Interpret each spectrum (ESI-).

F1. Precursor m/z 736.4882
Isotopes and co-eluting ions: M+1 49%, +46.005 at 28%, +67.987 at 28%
strong (>30%): 253.2155 [C16H29O2-] 303.2306 [C20H31O2-]
medium (5-30%): 259.2415 [C19H31-] 450.2596 [C21H41NO7P-] 736.4878 [C41H71NO8P- precursor]
weak (<5%): 140.0097
Annotation?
[M-H]- of PE 16:1_20:4, C41H72NO8P (rule-based lipid annotation). Double-bond positions are not determined. It comes off at 8.3 min. CE 25.

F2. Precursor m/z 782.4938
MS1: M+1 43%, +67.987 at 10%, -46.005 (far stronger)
strong (>30%): 152.9940 [C3H6O5P-] 255.2311 [C16H31O2-] 391.2231 [C19H36O6P-] 695.4612 [C39H68O8P-]
medium (5-30%): 78.9573 255.2607 283.2644 303.2298 [C20H31O2-] 319.2253 [C20H31O3-] 409.2328 [C19H38O7P-] 439.2226 [C23H36O6P-] 782.4969 [C42H73NO10P- precursor]
weak (<5%): 444.6785 487.4609
What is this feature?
Fragments are those of a phosphatidylserine. Mass fits PS 16:0_20:4, C42H74NO10P, as [M-H]-. It comes off at 8.3 min. CE 25.

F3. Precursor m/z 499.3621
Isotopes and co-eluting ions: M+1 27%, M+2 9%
strong (>30%): 125.0954 [C8H13O-] 187.0962 [C9H15O4-] 243.1215 [C12H19O5-] 255.2306 [C16H31O2-] 261.1321 [C12H21O6-] 499.3607 [C28H51O7- precursor]
medium (5-30%): 158.9776 174.9545 229.9132 294.8882 362.8761
What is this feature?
Ion formula C28H51O7-; adduct and structure open. It comes off at 8.3 min. CE 25.

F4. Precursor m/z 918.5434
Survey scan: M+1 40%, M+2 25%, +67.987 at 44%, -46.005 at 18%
strong (>30%): 112.9838 [C2H2NaO4-]
medium (5-30%): 96.9589 850.4681 860.5422
weak (<5%): 80.0895 166.1999 501.7057
Identity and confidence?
Ion formula C48H82NNaO12P-; adduct and structure open. Another ion of the same compound would help confirm this. It comes off at 8.3 min. CE 25.

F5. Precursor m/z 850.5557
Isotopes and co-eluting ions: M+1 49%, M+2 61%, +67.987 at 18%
strong (>30%): 281.2466 [C18H33O2-] 301.2152 [C20H29O2-] 303.2310 [C20H31O2-] 790.5359 [C45H77NO8P-]
medium (5-30%): 168.0419 [C4H11NO4P-] 257.2262 [C19H29-] 279.2307 [C18H31O2-] 504.3055 [C25H47NO7P-] 506.3208 [C25H49NO7P-]
weak (<5%): 224.0672 [C7H15NO5P-] 259.2410 [C19H31-]
Annotation?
phosphatidylcholine; PC 38:6; C46H80NO8P; [M+HCOO]-. It comes off at 8.3 min. CE 25.

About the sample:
Organism or sample type: Mus musculus
MS platform: Thermo Q Exactive Plus Orbitrap
Treatment: normal diet
Method: negative mode, reversed phase C18
Material: liver
Time: 16 weeks
Genotype: LBP overexpression knock-in (LBP KI/KI)
Sample: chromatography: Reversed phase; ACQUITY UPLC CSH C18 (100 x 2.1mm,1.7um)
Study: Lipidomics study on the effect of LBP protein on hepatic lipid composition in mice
